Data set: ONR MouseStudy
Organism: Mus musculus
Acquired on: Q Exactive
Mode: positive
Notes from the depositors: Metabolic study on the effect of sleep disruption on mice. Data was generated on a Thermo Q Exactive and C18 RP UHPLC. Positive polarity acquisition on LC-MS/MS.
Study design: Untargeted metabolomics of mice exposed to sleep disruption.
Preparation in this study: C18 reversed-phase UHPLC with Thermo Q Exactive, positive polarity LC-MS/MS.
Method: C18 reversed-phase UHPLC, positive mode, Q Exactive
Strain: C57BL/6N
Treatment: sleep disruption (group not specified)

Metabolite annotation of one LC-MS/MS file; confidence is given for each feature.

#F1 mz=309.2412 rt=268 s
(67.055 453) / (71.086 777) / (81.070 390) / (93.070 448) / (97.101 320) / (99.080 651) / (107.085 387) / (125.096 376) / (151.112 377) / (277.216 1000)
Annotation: Composition C19H33O3+; not identified further. Confidence 1.00.
Peak assignments: 277.216: C18H29O2+ (loss of CH4O); 151.112: C10H15O+; 125.096: C8H13O+; 107.085: C8H11+; 99.080: C6H11O+; 97.101: C7H13+; 93.070: C7H9+; 81.070: C6H9+; 71.086: C5H11+; 67.055: C5H7+

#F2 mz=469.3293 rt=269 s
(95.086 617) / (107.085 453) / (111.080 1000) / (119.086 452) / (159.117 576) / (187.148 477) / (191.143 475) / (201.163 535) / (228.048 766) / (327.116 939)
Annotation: Composition C30H45O4+; not identified further. Class: Prenol lipids. Confidence 1.00.
Peak assignments: 201.163: C15H21+; 191.143: C13H19O+; 187.148: C14H19+; 159.117: C12H15+; 119.086: C9H11+; 111.080: C7H11O+; 107.085: C8H11+; 95.086: C7H11+

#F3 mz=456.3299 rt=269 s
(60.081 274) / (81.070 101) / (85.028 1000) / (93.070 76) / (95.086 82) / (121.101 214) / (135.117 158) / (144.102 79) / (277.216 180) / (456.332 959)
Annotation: Level 3: CAR 18:2;O2 | C25H45NO6 | [M+H]+.
Peak assignments: 456.332: precursor; 277.216: C18H29O2+; 144.102: C7H14NO2+; 135.117: C10H15+; 121.101: C9H13+; 95.086: C7H11+; 93.070: C7H9+; 85.028: C4H5O2+; 81.070: C6H9+; 60.081: C3H10N+

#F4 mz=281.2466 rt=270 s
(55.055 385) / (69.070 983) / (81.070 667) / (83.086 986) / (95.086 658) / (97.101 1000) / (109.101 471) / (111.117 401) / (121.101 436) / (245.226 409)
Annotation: Composition C18H33O2+; not identified further. Class: Fatty Acyls. Confidence 1.00.
Peak assignments: 245.226: C18H29+ (loss of 2 H2O); 121.101: C9H13+; 111.117: C8H15+; 109.101: C8H13+; 97.101: C7H13+; 95.086: C7H11+; 83.086: C6H11+; 81.070: C6H9+; 69.070: C5H9+; 55.055: C4H7+

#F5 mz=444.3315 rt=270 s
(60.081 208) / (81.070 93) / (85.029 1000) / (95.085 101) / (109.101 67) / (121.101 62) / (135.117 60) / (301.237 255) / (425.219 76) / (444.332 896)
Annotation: acylcarnitine; CAR 17:1;O2; C24H45NO6; [M+H]+.
Peak assignments: 444.332: precursor; 301.237: C17H33O4+; 135.117: C10H15+; 121.101: C9H13+; 109.101: C8H13+; 95.085: C7H11+; 85.029: C4H5O2+; 81.070: C6H9+; 60.081: C3H10N+

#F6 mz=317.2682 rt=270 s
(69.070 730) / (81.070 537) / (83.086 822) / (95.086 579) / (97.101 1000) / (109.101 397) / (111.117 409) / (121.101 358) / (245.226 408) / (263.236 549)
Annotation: Ion C18H37O4+, likely [M+H]+ of C18H36O4; structure open. Class: Fatty Acyls. Confidence 0.97.
Peak assignments: 263.236: C18H31O+ (loss of 3 H2O); 245.226: C18H29+ (loss of H8O4); 121.101: C9H13+; 111.117: C8H15+; 109.101: C8H13+; 97.101: C7H13+; 95.086: C7H11+; 83.086: C6H11+; 81.070: C6H9+; 69.070: C5H9+

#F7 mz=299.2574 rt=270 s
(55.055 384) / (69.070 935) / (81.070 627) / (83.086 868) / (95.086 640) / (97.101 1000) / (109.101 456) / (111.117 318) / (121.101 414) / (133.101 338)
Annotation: Composition C18H35O3+; not identified further. Confidence 1.00.
Peak assignments: 133.101: C10H13+; 121.101: C9H13+; 111.117: C8H15+; 109.101: C8H13+; 97.101: C7H13+; 95.086: C7H11+; 83.086: C6H11+; 81.070: C6H9+; 69.070: C5H9+; 55.055: C4H7+

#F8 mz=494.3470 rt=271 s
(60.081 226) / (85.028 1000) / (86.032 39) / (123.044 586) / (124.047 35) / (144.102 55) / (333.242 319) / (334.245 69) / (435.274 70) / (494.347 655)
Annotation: Lipid: CAR 21:4;O2 (C28H47NO6, [M+H]+).
Peak assignments: 494.347: precursor; 435.274: C25H39O6+ (loss of C3H9N); 333.242: C21H33O3+; 144.102: C7H14NO2+; 123.044: C7H7O2+; 85.028: C4H5O2+; 60.081: C3H10N+

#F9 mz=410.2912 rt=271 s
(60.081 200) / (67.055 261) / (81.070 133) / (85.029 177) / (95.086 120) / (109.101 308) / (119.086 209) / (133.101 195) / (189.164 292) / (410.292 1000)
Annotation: Fragments are those of a acylcarnitine. Mass fits CAR 16:3;O, C23H39NO5, as [M+H]+. Only the carbons, unsaturation and extra oxygens of the chain are known.
Peak assignments: 410.292: precursor; 189.164: C14H21+; 133.101: C10H13+; 119.086: C9H11+; 109.101: C8H13+; 95.086: C7H11+; 85.029: C4H5O2+; 81.070: C6H9+; 67.055: C5H7+; 60.081: C3H10N+

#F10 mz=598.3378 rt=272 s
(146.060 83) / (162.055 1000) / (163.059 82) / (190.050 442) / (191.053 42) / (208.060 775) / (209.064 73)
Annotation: Unassigned.

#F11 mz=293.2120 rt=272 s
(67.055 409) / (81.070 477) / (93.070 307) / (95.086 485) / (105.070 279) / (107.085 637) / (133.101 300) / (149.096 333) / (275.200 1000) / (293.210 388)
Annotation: Composition C18H29O3+; not identified further. Class: Fatty Acyls. Confidence 1.00.
Peak assignments: 293.210: precursor; 275.200: C18H27O2+ (loss of H2O); 149.096: C10H13O+; 133.101: C10H13+; 107.085: C8H11+; 105.070: C8H9+; 95.086: C7H11+; 93.070: C7H9+; 81.070: C6H9+; 67.055: C5H7+

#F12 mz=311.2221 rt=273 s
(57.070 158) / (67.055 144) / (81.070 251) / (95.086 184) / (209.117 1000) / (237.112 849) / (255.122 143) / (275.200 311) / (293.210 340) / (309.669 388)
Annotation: Composition C18H31O4+; not identified further. Confidence 0.99.
Peak assignments: 293.210: C18H29O3+ (loss of H2O); 275.200: C18H27O2+ (loss of 2 H2O); 209.117: C12H17O3+; 95.086: C7H11+; 81.070: C6H9+; 67.055: C5H7+; 57.070: C4H9+

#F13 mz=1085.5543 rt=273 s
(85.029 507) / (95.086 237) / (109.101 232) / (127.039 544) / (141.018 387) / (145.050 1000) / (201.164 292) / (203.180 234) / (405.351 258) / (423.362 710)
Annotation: Composition C54H85O22+; not identified further. Confidence 0.98.
Peak assignments: 423.362: C30H47O+; 405.351: C30H45+; 203.180: C15H23+; 201.164: C15H21+; 145.050: C6H9O4+; 141.018: C6H5O4+; 127.039: C6H7O3+; 109.101: C8H13+; 95.086: C7H11+; 85.029: C4H5O2+

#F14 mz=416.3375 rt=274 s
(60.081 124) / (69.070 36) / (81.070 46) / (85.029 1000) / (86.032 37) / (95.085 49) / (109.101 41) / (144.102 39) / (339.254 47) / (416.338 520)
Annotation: Level 3: CAR 16:0;O | C23H45NO5 | [M+H]+.
Peak assignments: 416.338: precursor; 339.254: C20H35O4+ (loss of C3H11NO); 109.101: C8H13+; 95.085: C7H11+; 85.029: C4H5O2+; 81.070: C6H9+; 60.081: C3H10N+

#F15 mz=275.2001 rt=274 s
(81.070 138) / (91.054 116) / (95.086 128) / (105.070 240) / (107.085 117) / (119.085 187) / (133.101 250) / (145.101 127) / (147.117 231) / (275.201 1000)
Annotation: Composition C18H27O2+; not identified further. Class: Fatty Acyls. Confidence 1.00.
Peak assignments: 275.201: precursor; 147.117: C11H15+; 145.101: C11H13+; 133.101: C10H13+; 119.085: C9H11+; 107.085: C8H11+; 105.070: C8H9+; 95.086: C7H11+; 91.054: C7H7+; 81.070: C6H9+

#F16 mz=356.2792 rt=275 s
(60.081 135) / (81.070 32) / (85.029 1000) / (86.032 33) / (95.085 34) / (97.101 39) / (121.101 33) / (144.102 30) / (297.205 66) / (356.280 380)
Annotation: Fragments are those of a acylcarnitine. Mass fits CAR 13:1, C20H37NO4, as [M+H]+.
Peak assignments: 356.280: precursor; 297.205: C17H29O4+ (loss of C3H9N); 85.029: C4H5O2+; 60.081: C3H10N+

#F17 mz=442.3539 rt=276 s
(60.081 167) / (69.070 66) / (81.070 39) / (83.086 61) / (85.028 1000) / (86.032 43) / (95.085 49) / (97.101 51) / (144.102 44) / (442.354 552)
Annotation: acylcarnitine; CAR 18:1;O; C25H47NO5; [M+H]+.
Peak assignments: 442.354: precursor; 144.102: C7H14NO2+; 97.101: C7H13+; 95.085: C7H11+; 85.028: C4H5O2+; 83.086: C6H11+; 69.070: C5H9+; 60.081: C3H10N+

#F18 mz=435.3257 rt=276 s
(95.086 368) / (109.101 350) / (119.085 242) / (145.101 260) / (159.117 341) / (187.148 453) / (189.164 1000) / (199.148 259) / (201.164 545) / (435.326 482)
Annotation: Composition C30H43O2+; not identified further. Confidence 1.00.
Peak assignments: 435.326: precursor; 201.164: C15H21+; 199.148: C15H19+; 189.164: C14H21+; 187.148: C14H19+; 159.117: C12H15+; 145.101: C11H13+; 119.085: C9H11+; 109.101: C8H13+; 95.086: C7H11+

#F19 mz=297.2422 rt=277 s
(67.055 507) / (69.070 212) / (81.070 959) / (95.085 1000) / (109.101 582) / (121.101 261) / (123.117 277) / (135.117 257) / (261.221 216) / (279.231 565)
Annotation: Composition C18H33O3+; not identified further. Confidence 1.00.
Peak assignments: 279.231: C18H31O2+ (loss of H2O); 261.221: C18H29O+ (loss of 2 H2O); 135.117: C10H15+; 123.117: C9H15+; 121.101: C9H13+; 109.101: C8H13+; 95.085: C7H11+; 81.070: C6H9+; 69.070: C5H9+; 67.055: C5H7+

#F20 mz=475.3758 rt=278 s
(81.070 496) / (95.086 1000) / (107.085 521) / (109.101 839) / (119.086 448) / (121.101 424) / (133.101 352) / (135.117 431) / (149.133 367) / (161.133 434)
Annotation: Composition C30H51O4+; not identified further. Class: Prenol lipids. Confidence 1.00.
Peak assignments: 161.133: C12H17+; 149.133: C11H17+; 135.117: C10H15+; 133.101: C10H13+; 121.101: C9H13+; 119.086: C9H11+; 109.101: C8H13+; 107.085: C8H11+; 95.086: C7H11+; 81.070: C6H9+

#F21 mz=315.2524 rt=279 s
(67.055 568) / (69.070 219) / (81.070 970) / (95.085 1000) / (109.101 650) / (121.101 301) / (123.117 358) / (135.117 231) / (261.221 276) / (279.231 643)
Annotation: Ion C18H35O4+, likely [M+H]+ of C18H34O4; structure open. Confidence 0.80.
Structure candidates for C18H34O4 [M+H]+, most likely first: 18-hydroxy-(9,10)-epoxy-octadecanoate, O=C(O)CCCCCCCC1OC1CCCCCCCCO (0.10); something else (0.90)
Peak assignments: 279.231: C18H31O2+ (loss of 2 H2O); 261.221: C18H29O+ (loss of 3 H2O); 135.117: C10H15+; 123.117: C9H15+; 121.101: C9H13+; 109.101: C8H13+; 95.085: C7H11+; 81.070: C6H9+; 69.070: C5H9+; 67.055: C5H7+

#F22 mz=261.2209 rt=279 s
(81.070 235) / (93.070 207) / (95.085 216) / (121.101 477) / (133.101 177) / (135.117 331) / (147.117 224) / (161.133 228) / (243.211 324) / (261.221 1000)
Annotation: Composition C18H29O+; not identified further. Confidence 1.00.
Peak assignments: 261.221: precursor; 243.211: C18H27+ (loss of H2O); 161.133: C12H17+; 147.117: C11H15+; 135.117: C10H15+; 133.101: C10H13+; 121.101: C9H13+; 95.085: C7H11+; 93.070: C7H9+; 81.070: C6H9+

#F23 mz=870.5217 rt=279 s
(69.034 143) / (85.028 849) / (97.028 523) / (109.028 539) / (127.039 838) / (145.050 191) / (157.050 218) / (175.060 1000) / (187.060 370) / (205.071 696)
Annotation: Ion C45H76NO15+, likely [M+NH4]+ of C45H72O15; structure open. Class: Prenol lipids. Confidence 0.91.
Peak assignments: 205.071: C8H13O6+; 187.060: C8H11O5+; 175.060: C7H11O5+; 157.050: C7H9O4+; 145.050: C6H9O4+; 127.039: C6H7O3+; 109.028: C6H5O2+; 97.028: C5H5O2+; 85.028: C4H5O2+; 69.034: C4H5O+

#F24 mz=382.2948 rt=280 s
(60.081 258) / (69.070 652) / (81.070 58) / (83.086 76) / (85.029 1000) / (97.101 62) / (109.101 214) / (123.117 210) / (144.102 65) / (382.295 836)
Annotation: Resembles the [M+H]+ spectrum of CAR 18:2 (m/z 424.3421); the precursor differs by -C3H6. Ion C22H40NO4+, neutral C22H39NO4. Reads as C3H6 fewer (shorter chain). Treat the relationship as a lead only.
Peak assignments: 382.295: precursor; 144.102: C7H14NO2+; 123.117: C9H15+; 109.101: C8H13+; 97.101: C7H13+; 85.029: C4H5O2+; 83.086: C6H11+; 81.070: C6H9+; 69.070: C5H9+; 60.081: C3H10N+

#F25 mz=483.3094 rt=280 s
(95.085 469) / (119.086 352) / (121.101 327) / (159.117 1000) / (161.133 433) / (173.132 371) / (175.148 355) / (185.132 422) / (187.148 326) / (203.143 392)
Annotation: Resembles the [M+H]+ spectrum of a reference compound (C#CCOC(=O)C1(C)CCC2(C)CCC3(C)C(=C2C1)CC(=O)C1C2(C)CCC(OC(C)=O)C(C)(C)C2CCC13C, m/z 551.3731); the precursor differs by -C5H8. That gives C30H42O5 ([M+H]+). The scaffold is a hypothesis.
Peak assignments: 203.143: C14H19O+; 187.148: C14H19+; 185.132: C14H17+; 175.148: C13H19+; 173.132: C13H17+; 161.133: C12H17+; 159.117: C12H15+; 121.101: C9H13+; 119.086: C9H11+; 95.085: C7H11+

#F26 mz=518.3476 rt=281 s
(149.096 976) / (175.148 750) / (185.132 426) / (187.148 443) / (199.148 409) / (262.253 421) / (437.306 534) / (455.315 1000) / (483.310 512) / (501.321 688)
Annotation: Composition C30H48NO6+; not identified further. Confidence 0.99.
Peak assignments: 501.321: C30H45O6+ (loss of NH3); 483.310: C30H43O5+ (loss of H2O + NH3); 455.315: C29H43O4+ (loss of CH5NO2); 437.306: C29H41O3+ (loss of CH7NO3); 262.253: C18H32N+; 199.148: C15H19+; 187.148: C14H19+; 185.132: C14H17+; 175.148: C13H19+; 149.096: C10H13O+

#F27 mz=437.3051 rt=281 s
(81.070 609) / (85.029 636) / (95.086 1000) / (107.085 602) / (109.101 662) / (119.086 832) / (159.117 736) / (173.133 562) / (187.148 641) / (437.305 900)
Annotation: Composition C29H41O3+; not identified further. Confidence 1.00.
Peak assignments: 437.305: precursor; 187.148: C14H19+; 173.133: C13H17+; 159.117: C12H15+; 119.086: C9H11+; 109.101: C8H13+; 107.085: C8H11+; 95.086: C7H11+; 85.029: C4H5O2+; 81.070: C6H9+

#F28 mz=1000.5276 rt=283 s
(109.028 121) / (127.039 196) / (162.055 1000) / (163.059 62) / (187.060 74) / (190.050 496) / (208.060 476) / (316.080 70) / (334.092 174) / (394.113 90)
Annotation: No annotation.

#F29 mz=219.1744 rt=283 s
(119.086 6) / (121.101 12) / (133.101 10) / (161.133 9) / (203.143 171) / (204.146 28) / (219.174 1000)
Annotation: Ion C15H23O+, likely [M+H]+ of C15H22O; structure open. Confidence 0.93.
Structure candidates for C15H22O [M+H]+, most likely first: 3,5-Di-tert-butylbenzaldehyde, CC(C)(C)c1cc(C=O)cc(C(C)(C)C)c1 (0.16); something else (0.84)
Peak assignments: 219.174: precursor; 203.143: C14H19O+ (loss of CH4); 161.133: C12H17+ (loss of C3H6O); 133.101: C10H13+ (loss of C5H10O); 121.101: C9H13+ (loss of C6H10O)

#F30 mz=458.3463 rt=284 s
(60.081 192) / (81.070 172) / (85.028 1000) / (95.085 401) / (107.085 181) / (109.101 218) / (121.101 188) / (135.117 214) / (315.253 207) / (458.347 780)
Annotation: acylcarnitine; CAR 18:1;O2; C25H47NO6; [M+H]+.
Peak assignments: 458.347: precursor; 315.253: C18H35O4+; 135.117: C10H15+; 121.101: C9H13+; 109.101: C8H13+; 107.085: C8H11+; 95.085: C7H11+; 85.028: C4H5O2+; 81.070: C6H9+; 60.081: C3H10N+

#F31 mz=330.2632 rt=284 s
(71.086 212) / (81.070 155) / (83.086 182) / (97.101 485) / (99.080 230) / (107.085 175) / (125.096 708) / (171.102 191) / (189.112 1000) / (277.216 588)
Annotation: Ion C18H36NO4+, likely [M+NH4]+ of C18H32O4; structure open. Class: Fatty Acyls. Confidence 0.98.
Peak assignments: 277.216: C18H29O2+ (loss of 2 H2O + NH3); 189.112: C9H17O4+; 171.102: C9H15O3+; 125.096: C8H13O+; 107.085: C8H11+; 99.080: C6H11O+; 97.101: C7H13+; 83.086: C6H11+; 81.070: C6H9+; 71.086: C5H11+

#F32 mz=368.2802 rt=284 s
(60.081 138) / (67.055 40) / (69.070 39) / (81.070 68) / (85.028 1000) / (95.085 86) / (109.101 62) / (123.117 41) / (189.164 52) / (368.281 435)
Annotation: Lipid: CAR 14:2 (C21H37NO4, [M+H]+).
Peak assignments: 368.281: precursor; 189.164: C14H21+; 123.117: C9H15+; 109.101: C8H13+; 95.085: C7H11+; 85.028: C4H5O2+; 81.070: C6H9+; 60.081: C3H10N+

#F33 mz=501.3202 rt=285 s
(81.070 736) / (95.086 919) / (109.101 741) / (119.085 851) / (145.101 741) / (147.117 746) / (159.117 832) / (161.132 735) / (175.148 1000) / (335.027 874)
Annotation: Composition C30H45O6+; not identified further. Class: Prenol lipids. Confidence 1.00.
Peak assignments: 175.148: C13H19+; 161.132: C12H17+; 159.117: C12H15+; 147.117: C11H15+; 145.101: C11H13+; 119.085: C9H11+; 109.101: C8H13+; 95.086: C7H11+; 81.070: C6H9+

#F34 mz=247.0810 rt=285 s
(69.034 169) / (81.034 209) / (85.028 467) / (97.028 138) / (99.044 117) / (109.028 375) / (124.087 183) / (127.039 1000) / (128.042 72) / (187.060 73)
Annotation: Composition C10H15O7+; not identified further. Confidence 1.00.
Peak assignments: 187.060: C8H11O5+ (loss of C2H4O2); 127.039: C6H7O3+; 109.028: C6H5O2+; 99.044: C5H7O2+; 97.028: C5H5O2+; 85.028: C4H5O2+; 81.034: C5H5O+; 69.034: C4H5O+

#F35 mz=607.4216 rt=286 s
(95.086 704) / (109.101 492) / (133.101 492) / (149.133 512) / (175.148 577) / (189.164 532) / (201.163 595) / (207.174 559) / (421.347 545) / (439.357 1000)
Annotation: Ion C35H59O8+, likely [M+H]+ of C35H58O8; structure open. Class: Prenol lipids. Confidence 0.96.
Structure candidates for C35H58O8 [M+H]+, most likely first: CC1(C)CC2C3=CCC4C5(C)CCC(O)C(C)(CO)C5CCC4(C)C3(C)CCC2(C)C(OC2OCC(O)C(O)C2O)C1O (0.13); CC1(C)CC2C3=CCC4C5(C)CCC(O)C(C)(CO)C5CCC4(C)C3(C)CCC2(C)C(O)C1OC1OCC(O)C(O)C1O (0.05); something else (0.82)
Peak assignments: 439.357: C30H47O2+; 207.174: C14H23O+; 201.163: C15H21+; 189.164: C14H21+; 175.148: C13H19+; 149.133: C11H17+; 133.101: C10H13+; 109.101: C8H13+; 95.086: C7H11+

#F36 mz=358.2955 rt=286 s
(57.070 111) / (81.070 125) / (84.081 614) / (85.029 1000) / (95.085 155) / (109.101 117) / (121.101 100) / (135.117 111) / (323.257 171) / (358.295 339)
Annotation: [M+H]+ of CAR 13:0, C20H39NO4 (rule-based lipid annotation).
Peak assignments: 358.295: precursor; 323.257: C20H35O3+ (loss of H2O + NH3); 135.117: C10H15+; 121.101: C9H13+; 109.101: C8H13+; 95.085: C7H11+; 85.029: C4H5O2+; 84.081: C5H10N+; 81.070: C6H9+; 57.070: C4H9+

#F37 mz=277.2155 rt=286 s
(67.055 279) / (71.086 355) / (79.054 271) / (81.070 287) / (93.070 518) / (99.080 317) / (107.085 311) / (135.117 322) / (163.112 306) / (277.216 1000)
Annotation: Composition C18H29O2+; not identified further. Confidence 1.00.
Peak assignments: 277.216: precursor; 163.112: C11H15O+; 135.117: C10H15+; 107.085: C8H11+; 99.080: C6H11O+; 93.070: C7H9+; 81.070: C6H9+; 79.054: C6H7+; 71.086: C5H11+; 67.055: C5H7+

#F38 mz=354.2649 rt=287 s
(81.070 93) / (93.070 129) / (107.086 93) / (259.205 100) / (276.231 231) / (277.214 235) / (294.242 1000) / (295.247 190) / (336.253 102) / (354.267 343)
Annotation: Composition C20H36NO4+; not identified further. Confidence 1.00.
Peak assignments: 354.267: precursor; 336.253: C20H34NO3+ (loss of H2O); 294.242: C18H32NO2+ (loss of C2H4O2); 276.231: C18H30NO+ (loss of C2H6O3); 259.205: C18H27O+ (loss of C2H9NO3); 107.086: C8H11+; 93.070: C7H9+; 81.070: C6H9+
